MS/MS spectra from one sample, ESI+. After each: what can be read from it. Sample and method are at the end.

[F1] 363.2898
- minor [below 25%]: 303.2678 [C21H35O+ loss of C2H4O2] 133.1012 [C10H13+] 85.1013 [C6H13+] 133.0858 363.2894 [C23H39O3+ (precursor)] 95.0856 [C7H11+] 195.1230 277.2160 [C18H29O2+ loss of C5H10O] 121.1011 [C9H13+] 107.0856 [C8H11+] 119.0856 [C9H11+] 191.1432 [C13H19O+ loss of C10H20O2] 179.1432 [C12H19O+ loss of C11H20O2] 81.0701 [C6H9+] 175.1483 [C13H19+ loss of C10H20O3] 135.1169 [C10H15+]
- major [above 25% of base peak]: 331.2631 [C22H35O2+ loss of CH4O] 89.0598
What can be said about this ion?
The ion is C23H39O3+. (p = 0.94). RT 10.7 min.

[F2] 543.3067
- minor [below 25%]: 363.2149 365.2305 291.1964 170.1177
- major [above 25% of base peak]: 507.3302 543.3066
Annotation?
Not annotated. RT 10.8 min.

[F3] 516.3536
- minor [below 25%]: 277.2161 [C18H29O2+] 516.3546 [C27H50NO8+ (precursor)] 121.0649 [C8H9O+] 165.0912 [C10H13O2+] 233.1902 [C16H25O+] 161.0810 [C7H13O4+] 147.0805 [C10H11O+] 387.2020 [C19H31O8+ loss of C8H19N] 209.1173 [C12H17O3+] 87.0442 [C4H7O2+]
- major [above 25% of base peak]: 117.0547 [C5H9O3+]
Which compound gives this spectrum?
Ion C27H50NO8+, likely [M+NH4]+ of C27H46O8; structure open. (p = 1.00). RT 10.7 min.
Candidates for C27H46O8 [M+NH4]+, with the chance of each: COC(=O)COCCOCCOCCOCCOCCOc1ccc(C(C)(C)CC(C)(C)C)cc1 (in silico): 23% | none of these: 77%

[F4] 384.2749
- minor [below 25%]: 121.0650 [C8H9O+] 177.0911 [C11H13O2+] 149.0964 [C10H13O+] 165.0914 [C10H13O2+] 335.2219 [C20H31O4+ loss of CH7NO] 227.1277 [C12H19O4+ loss of C9H19NO] 93.0699 [C7H9+] 303.1951 [C19H27O3+ loss of C2H11NO2] 89.0600 81.0700 [C6H9+] 95.0855 [C7H11+] 366.3232 133.1013 [C10H13+] 219.1386 133.0648 [C9H9O+] 135.0808 [C9H11O+]
- major [above 25% of base peak]: 117.0547 [C5H9O3+] 255.1229 [C13H19O5+ loss of C8H19N]
What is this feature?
Ion C21H38NO5+, likely [M+NH4]+ of C21H34O5; structure open. Class: Benzene and substituted derivatives. (p = 0.94). RT 10.8 min.
Candidates for C21H34O5 [M+NH4]+, with the chance of each: COC(=O)COCCOCCOc1ccc(C(C)(C)CC(C)(C)C)cc1 (in silico): 17% | none of these: 83%

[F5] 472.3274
- minor [below 25%]: 121.0649 [C8H9O+] 165.0912 [C10H13O2+] 472.3301 [C25H46NO7+ (precursor)] 277.2162 [C18H29O2+ loss of C7H17NO5] 233.1901 [C16H25O+] 161.0811 [C7H13O4+] 343.1754 [C17H27O7+ loss of C8H19N] 209.1174 [C12H17O3+] 361.1861 147.0806 [C10H11O+] 87.0442 [C4H7O2+]
- major [above 25% of base peak]: 117.0547 [C5H9O3+]
Which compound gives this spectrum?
Ion C25H46NO7+, likely [M+NH4]+ of C25H42O7; structure open. Class: Benzene and substituted derivatives. (p = 0.99). RT 10.7 min.
Candidates for C25H42O7 [M+NH4]+, with the chance of each: COC(=O)COCCOCCOCCOCCOc1ccc(C(C)(C)CC(C)(C)C)cc1 (in silico): 21% | CCCCCCCCc1ccc(OCCOCCOCCOCCOCC(=O)OC)cc1: 4% | none of these: 75%

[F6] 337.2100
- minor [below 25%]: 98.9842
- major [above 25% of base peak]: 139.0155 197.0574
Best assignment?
No confident match or formula. RT 10.5 min.

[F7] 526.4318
- minor [below 25%]: 177.1123 327.2013 [C14H31O8+ loss of C13H29N] 509.4052 [C27H57O8+ loss of NH3] 227.2008 [C14H27O2+] 315.2892 221.1376 117.0910 [C6H13O2+] 111.1169 [C8H15+] 87.0441 [C4H7O2+]
- major [above 25% of base peak]: 89.0598 133.0860 85.1013 [C6H13+]
Annotation?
Ion C27H60NO8+, likely [M+NH4]+ of C27H56O8; structure open. Class: Organooxygen compounds. (p = 0.96). RT 10.8 min.
Candidates for C27H56O8 [M+NH4]+, with the chance of each: CCCCCCCCCCCCCOCCOCCOCCOCCOCCOCCOCCO: 19% | CCCCCCCCCCCC(C)OCCOCCOCCOCCOCCOCCOCCO (in silico): 10% | none of these: 71%

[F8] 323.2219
- minor [below 25%]: 107.0856 [C8H11+] 245.1900 [C17H25O+ loss of C2H6O3] 171.1019 [C9H15O3+ loss of C10H16O] 125.0962 [C8H13O+ loss of C11H18O3] 263.2006 [C17H27O2+ loss of C2H4O2] 109.1012 [C8H13+] 135.0805 [C9H11O+ loss of C10H20O3] 93.0699 [C7H9+] 151.1119 [C10H15O+ loss of C9H16O3] 153.0911 [C9H13O2+ loss of C10H18O2] 79.0544 [C6H7+] 97.1012 [C7H13+] 98.9842 203.1276 [C10H19O4+ loss of C9H12] 177.1275 [C12H17O+ loss of C7H14O3]
- major [above 25% of base peak]: 291.1953 [C18H27O3+ loss of CH4O] 165.0912 [C10H13O2+ loss of C9H18O2] 193.1224 [C12H17O2+ loss of C7H14O2]
Annotation?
The ion is C19H31O4+. (p = 1.00). RT 10.8 min.

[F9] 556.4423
- minor [below 25%]: 117.0547 [C5H9O3+] 177.1125 [C8H17O4+] 135.0806 [C9H11O+] 539.4130 447.3476 371.2284 [C16H35O9+ loss of C12H27N] 95.0855 [C7H11+] 81.0703 [C6H9+] 87.0442 [C4H7O2+] 97.1015 [C7H13+] 101.0961 [C6H13O+]
- major [above 25% of base peak]: 89.0598 [C4H9O2+] 173.1538 [C10H21O2+] 133.0860 [C6H13O3+] 115.1119 [C7H15O+] 117.0910 [C6H13O2+] 229.0805 85.1013 [C6H13+]
Which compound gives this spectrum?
Ion C28H62NO9+, likely [M+NH4]+ of C28H58O9; structure open. Class: Organooxygen compounds. (p = 0.97). RT 10.6 min.

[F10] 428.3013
- minor [below 25%]: 299.1485 [C15H23O6+ loss of C8H19N] 131.1068 [C7H15O2+] 165.0912 [C10H13O2+] 121.0648 [C8H9O+] 87.0442 [C4H7O2+] 277.2164 [C18H29O2+ loss of C5H13NO4] 95.0855 [C7H11+] 221.1174 [C13H17O3+] 317.1599 93.0699 [C7H9+] 135.0807 [C9H11O+] 233.1903 [C16H25O+ loss of C7H17NO5]
- major [above 25% of base peak]: 117.0547 [C5H9O3+]
Which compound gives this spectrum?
Ion C23H42NO6+, likely [M+NH4]+ of C23H38O6; structure open. Class: Benzene and substituted derivatives. (p = 0.95). RT 10.8 min.
Candidates for C23H38O6 [M+NH4]+, with the chance of each: COC(=O)COCCOCCOCCOc1ccc(C(C)(C)CC(C)(C)C)cc1 (in silico): 20% | CCCCCCCCc1ccc(OCCOCCOCCOCC(=O)OC)cc1: 4% | none of these: 76%

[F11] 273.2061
- minor [below 25%]: 101.0597 [C5H9O2+ loss of C10H20O2] 83.0492 [C5H7O+ loss of C10H22O3] 97.0648 [C6H9O+ loss of C9H20O3] 147.0650 [C6H11O4+ loss of C9H18]
- major [above 25% of base peak]: 161.0808 [C7H13O4+ loss of C8H16] 111.0440 [C6H7O2+ loss of C9H22O2] 143.0702 [C7H11O3+ loss of C8H18O] 115.0753 [C6H11O2+ loss of C9H18O2] 129.0545 [C6H9O3+ loss of C9H20O]
Best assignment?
Ion C15H29O4+, likely [M+H]+ of C15H28O4; structure open. (p = 0.99). RT 10.7 min.

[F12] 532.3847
- minor [below 25%]: 177.1124 147.0805 [C10H11O+] 209.1175 [C12H17O3+] 159.1170 [C12H15+] 93.0700 [C7H9+] 255.1746 [C18H23O+] 95.0857 [C7H11+]
- major [above 25% of base peak]: 89.0599 301.1798 133.0860 277.2162 [C18H29O2+] 121.0649 [C8H9O+] 137.0599 [C8H9O2+] 403.2326 [C20H35O8+ loss of C8H19N] 165.0911 [C10H13O2+] 515.3596 [C28H51O8+ loss of NH3] 233.1903 [C16H25O+] 283.1693 [C19H23O2+]
Which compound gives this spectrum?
Ion C28H54NO8+, likely [M+NH4]+ of C28H50O8; structure open. Class: Benzene and substituted derivatives. (p = 0.99). RT 10.4 min.
Candidates for C28H50O8 [M+NH4]+, with the chance of each: CC(C)(C)CC(C)(C)c1ccc(OCCOCCOCCOCCOCCOCCOCCO)cc1: 46% | none of these: 54%

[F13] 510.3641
- minor [below 25%]: 239.2008 [C15H27O2+] 267.1439 [C11H23O7+] 89.0598 [C4H9O2+] 133.0860 [C6H13O3+] 161.0811 [C7H13O4+] 177.1639 [C13H21+] 195.1746 [C13H23O+] 83.0858 [C6H11+] 95.0857 [C7H11+] 97.1014 [C7H13+] 121.1012 [C9H13+] 227.2009 [C14H27O2+] 181.0261
- major [above 25% of base peak]: 117.0547 [C5H9O3+]
Which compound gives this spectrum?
Ion C25H52NO9+, likely [M+NH4]+ of C25H48O9; structure open. (p = 0.98). RT 10.6 min.

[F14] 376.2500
- minor [below 25%]: 107.0856 [C8H11+] 131.0856 [C10H11+] 157.1012 [C12H13+]
- major [above 25% of base peak]: 299.2001 [C20H27O2+ loss of C2H7NO2] 243.1380 [C16H19O2+ loss of C6H15NO2] 148.1121 109.1013 [C8H13+] 166.1228 [C10H16NO+] 105.0700 [C8H9+] 145.1013 [C11H13+] 81.0701 [C6H9+] 95.0855 [C7H11+] 149.0961 [C10H13O+] 257.1536 [C17H21O2+ loss of C5H13NO2] 177.0911 [C11H13O2+ loss of C11H21NO2] 133.1013 [C10H13+] 119.0856 [C9H11+] 91.0543 [C7H7+]
Annotation?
The ion is C22H34NO4+. (p = 1.00). RT 10.5 min.

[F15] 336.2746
- minor [below 25%]: 179.0915 [C7H15O5+ loss of C10H23N] 133.0860 107.0704 [C4H11O3+] 85.1013 [C6H13+] 87.0442 [C4H7O2+] 119.0704 [C5H11O3+] 220.1417
- major [above 25% of base peak]: 117.0547 [C5H9O3+] 151.0967 [C6H15O4+ loss of C11H23NO] 89.0598
Best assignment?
Ion C17H38NO5+, likely [M+NH4]+ of C17H34O5; structure open. (p = 0.98). RT 10.8 min.
Candidates for C17H34O5 [M+NH4]+, with the chance of each: methyl 2-[2-(2-decoxyethoxy)ethoxy]acetate, CCCCCCCCCCOCCOCCOCC(=O)OC: 22% | none of these: 78%

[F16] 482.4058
- minor [below 25%]: 177.1124 117.0547 [C5H9O3+] 227.2007 [C14H27O2+] 447.3492 111.1169 [C8H15+] 83.0858 [C6H11+] 97.1013 [C7H13+]
- major [above 25% of base peak]: 89.0599 133.0860 85.1014 [C6H13+] 283.1751 [C12H27O7+ loss of C13H29N] 465.3792 [C25H53O7+ loss of NH3]
Annotation?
Ion C25H56NO7+, likely [M+NH4]+ of C25H52O7; structure open. Class: Organooxygen compounds. (p = 0.97). RT 10.8 min.
Candidates for C25H52O7 [M+NH4]+, with the chance of each: CCCCCCCCCCCCCOCCOCCOCCOCCOCCOCCO: 30% | CC(C)CCCCCCCCCCOCCOCCOCCOCCOCCOCCO: 9% | none of these: 61%

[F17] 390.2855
- minor [below 25%]: 101.0598 [C5H9O2+] 163.1482 [C12H19+] 181.1588 [C12H21O+] 213.1850 [C13H25O2+ loss of C7H15NO4] 147.0653 [C6H11O4+] 83.0493 [C5H7O+] 97.0649 [C6H9O+] 359.2433 [C19H35O6+ loss of CH5N] 309.2059 [C18H29O4+ loss of C2H11NO2] 327.2168 [C18H31O5+ loss of C2H9NO] 341.2354 281.1892 81.0701 [C6H9+]
- major [above 25% of base peak]: 111.0441 [C6H7O2+] 161.0810 [C7H13O4+] 129.0547 [C6H9O3+] 143.0704 [C7H11O3+] 115.0754 [C6H11O2+]
What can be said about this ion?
Ion C20H40NO6+, likely [M+NH4]+ of C20H36O6; structure open. Class: Fatty Acyls. (p = 1.00). RT 10.8 min.

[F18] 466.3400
- minor [below 25%]: 163.0966 [C7H15O4+] 177.1640 [C13H21+] 87.0442 [C4H7O2+] 89.0598 [C4H9O2+] 195.1744 [C13H23O+] 95.0856 [C7H11+]
- major [above 25% of base peak]: 117.0547 [C5H9O3+] 239.2007 [C15H27O2+] 223.1179 [C9H19O6+]
Which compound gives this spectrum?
Ion C23H48NO8+, likely [M+NH4]+ of C23H44O8; structure open. (p = 0.99). RT 10.6 min.

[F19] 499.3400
- minor [below 25%]: 98.9843 [H4O4P+] 187.0368 [C4H12O6P+] 383.2563 [C18H40O6P+ loss of C6H12O2] 101.0963 [C6H13O+] 125.0000 [C2H6O4P+] 461.2886
- major [above 25% of base peak]: 89.0599 [C4H9O2+] 243.0995 [C8H20O6P+] 145.1225 [C8H17O2+]
Identity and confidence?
Ion C24H52O8P+, likely [M+H]+ of C24H51O8P; structure open. (p = 0.91). RT 10.8 min.

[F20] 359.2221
- major [above 25% of base peak]: 109.1013 [C8H13+] 105.0700 [C8H9+] 145.1013 [C11H13+] 243.1380 [C16H19O2+ loss of C6H12O2] 81.0701 [C6H9+] 299.2051 95.0856 [C7H11+] 119.0856 [C9H11+] 157.1013 [C12H13+] 359.2198 [C22H31O4+ (precursor)] 133.1012 [C10H13+] 131.0856 [C10H11+] 91.0543 [C7H7+] 197.1326 [C15H17+ loss of C7H14O4] 107.0856 [C8H11+] 93.0700 [C7H9+] 177.0911 [C11H13O2+ loss of C11H18O2] 121.1013 [C9H13+]
Annotation?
The ion is C22H31O4+. (p = 1.00). RT 10.4 min.

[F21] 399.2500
- minor [below 25%]: 143.0105 [C2H8O5P+] 98.9842 [H4O4P+] 124.9999 [C2H6O4P+] 399.2534 [C18H40O7P+ (precursor)]
- major [above 25% of base peak]: 199.0731 [C6H16O5P+] 299.1616 [C12H28O6P+ (*OP(=O)(OCCOCCCC)OCCOCCCC)] 101.0962 [C6H13O+ (*CCOCCCC)] 83.0857 [C6H11+]
Which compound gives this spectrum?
Neutral formula C18H39O7P ([M+H]+); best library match Tri(butoxyethyl)phosphate, SMILES CCCCOCCOP(=O)(OCCOCCCC)OCCOCCCC. Compound class: Organic acids and derivatives > Organic phosphoric acids and derivatives. RT 10.4 min.

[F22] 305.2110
- minor [below 25%]: 81.0701 [C6H9+] 217.1049 273.1838 109.1013 [C8H13+ loss of C11H16O3] 111.0442 [C6H7O2+ loss of C13H22O] 203.0891 119.0857 [C9H11+ loss of C10H18O3] 107.0856 [C8H11+ loss of C11H18O3] 147.1170 [C11H15+ loss of C8H14O3] 175.1121 [C12H15O+ loss of C7H14O2] 133.1015 [C10H13+ loss of C9H16O3] 109.0650 [C7H9O+ loss of C12H20O2] 259.2058 [C18H27O+ loss of CH2O2] 161.0962 [C11H13O+ loss of C8H16O2] 161.1326 [C12H17+ loss of C7H12O3] 121.1014 [C9H13+ loss of C10H16O3]
- major [above 25% of base peak]: 137.0599 [C8H9O2+ loss of C11H20O] 95.0856 [C7H11+]
What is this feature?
The ion is C19H29O3+. (p = 0.98). RT 10.5 min.

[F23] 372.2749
- minor [below 25%]: 277.2161 [C18H29O2+ loss of C2H9NO3] 259.2058 [C18H27O+ loss of C2H11NO4] 111.0441 [C6H7O2+] 95.0856 [C7H11+] 81.0701 [C6H9+] 231.2108 [C17H27+ loss of C3H11NO5]
- major [above 25% of base peak]: 305.2110 [C19H29O3+ loss of CH9NO2] 137.0598 [C8H9O2+] 323.2218 [C19H31O4+ loss of CH7NO]
Which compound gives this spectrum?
The ion is C20H38NO5+. (p = 0.99). RT 10.5 min.

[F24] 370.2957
- minor [below 25%]: 133.0860 93.0700 [C7H9+] 139.0755 [C8H11O2+] 147.0805 [C10H11O+] 209.1172
- major [above 25% of base peak]: 227.1281 [C12H19O4+ loss of C9H21N] 121.0649 [C8H9O+] 165.0912 [C10H13O2+] 89.0598 85.1013 [C6H13+]
Annotation?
Ion C21H40NO4+, likely [M+NH4]+ of C21H36O4; structure open. (p = 0.99). RT 10.7 min.
Candidates for C21H36O4 [M+NH4]+, with the chance of each: CCCCCCC(C)(C)c1ccc(OCCOCCOCCO)cc1: 29% | none of these: 71%

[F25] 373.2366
- minor [below 25%]: 93.0700 [C7H9+] 81.0701 [C6H9+] 133.1012 [C10H13+] 341.2121 [C22H29O3+ loss of CH4O] 253.1953 [C19H25+ loss of C4H8O4] 109.1014 [C8H13+] 95.0855 [C7H11+] 157.1015 [C12H13+] 281.1898 [C20H25O+ loss of C3H8O3] 119.0856 [C9H11+] 105.0699 [C8H9+] 107.0856 [C8H11+] 145.1015 [C11H13+] 197.1326 [C15H17+ loss of C8H16O4] 159.1169 [C12H15+] 292.1989 183.1172 [C14H15+ loss of C9H18O4]
- major [above 25% of base peak]: 373.2361 [C23H33O4+ (precursor)]
Annotation?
The ion is C23H33O4+. (p = 0.99). RT 10.8 min.

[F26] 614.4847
- minor [below 25%]: 227.2011 [C14H27O2+] 89.0599 [C4H9O2+] 133.0861 [C6H13O3+] 101.0962 [C6H13O+] 231.1959 [C13H27O3+] 447.3470 175.1332 [C9H19O3+] 103.0391 [C4H7O3+] 85.1014 [C6H13+] 614.4828 [C31H68NO10+ (precursor)] 97.1014 [C7H13+] 115.0756 [C6H11O2+] 233.1746 [C12H25O4+] 177.1125 [C8H17O4+]
- major [above 25% of base peak]: 173.1538 [C10H21O2+] 115.1119 [C7H15O+] 117.0911 [C6H13O2+]
Annotation?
Ion C31H68NO10+, likely [M+NH4]+ of C31H64O10; structure open. Class: Organooxygen compounds. (p = 0.97). RT 10.8 min.
Candidates for C31H64O10 [M+NH4]+, with the chance of each: CCCCOCC(C)OCC(C)OCC(C)OCC(C)OCC(C)OCC(C)OCC(C)OCC(C)OCC(C)O: 43% | CCCCOC(C)COC(C)COC(C)COC(C)COC(C)COC(C)COC(C)COC(C)COC(C)CO: 14% | none of these: 43%

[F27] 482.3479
- minor [below 25%]: 464.3372 [C27H46NO5+ loss of H2O] 404.3160 [C25H42NO3+ loss of C2H6O3] 148.1121 [C10H14N+] 390.3004 [C24H40NO3+ loss of C3H8O3] 125.0962 [C8H13O+] 104.1070 [C5H14NO+] 83.0857 [C6H11+] 189.1123 [C9H17O4+] 121.1011 [C9H13+] 107.0856 [C8H11+] 167.1068 [C10H15O2+] 203.1276 [C10H19O4+] 111.0805 [C7H11O+]
- major [above 25% of base peak]: 166.1228 [C10H16NO+] 149.0962 [C10H13O+] 372.2901 [C24H38NO2+ loss of C3H10O4] 277.1199 263.1043
Identity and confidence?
The ion is C27H48NO6+. (p = 0.98). RT 10.5 min.

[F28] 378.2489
- minor [below 25%]: 259.1539 [C13H23O5+ loss of C5H13NO2] 157.0133 [C6H5O5+]
- major [above 25% of base peak]: 129.0183 [C5H5O4+] 185.0810 [C9H13O4+ loss of C9H23NO3]
What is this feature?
Tributyl citrate, C18H32O7, [M+NH4]+, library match (level 2). SMILES O=C(CC(O)(CC(=O)OCCCC)C(=O)OCCCC)OCCCC Regioisomers cannot be ruled out by MS2. (Organic acids and derivatives > Carboxylic acids and derivatives). RT 10.6 min.

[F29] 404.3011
- minor [below 25%]: 121.1012 [C9H13+] 95.0856 [C7H11+] 81.0701 [C6H9+] 113.0962 [C7H13O+] 165.1275 [C11H17O+] 93.0699 [C7H9+] 109.1013 [C8H13+] 107.0856 [C8H11+] 166.1227 [C10H16NO+] 85.1013 [C6H13+] 149.0962 [C10H13O+] 99.0804 [C6H11O+] 217.1431 [C11H21O4+ loss of C10H21NO2] 151.1116 [C10H15O+]
- major [above 25% of base peak]: 277.2162 [C18H29O2+ loss of C3H13NO4] 309.2421 [C19H33O3+ loss of C2H9NO3] 295.2266 [C18H31O3+ loss of C3H11NO3] 139.1118 [C9H15O+]
What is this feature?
Ion C21H42NO6+, likely [M+NH4]+ of C21H38O6; structure open. (p = 0.98). RT 10.4 min.

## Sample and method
Source given for the study: environmental samples
Instrument: Q Exactive
Study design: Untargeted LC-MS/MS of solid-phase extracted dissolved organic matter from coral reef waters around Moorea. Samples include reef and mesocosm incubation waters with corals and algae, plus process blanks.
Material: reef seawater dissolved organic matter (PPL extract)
Setting: coral reef, Moorea
Extract: solid-phase extraction (PPL)
Project: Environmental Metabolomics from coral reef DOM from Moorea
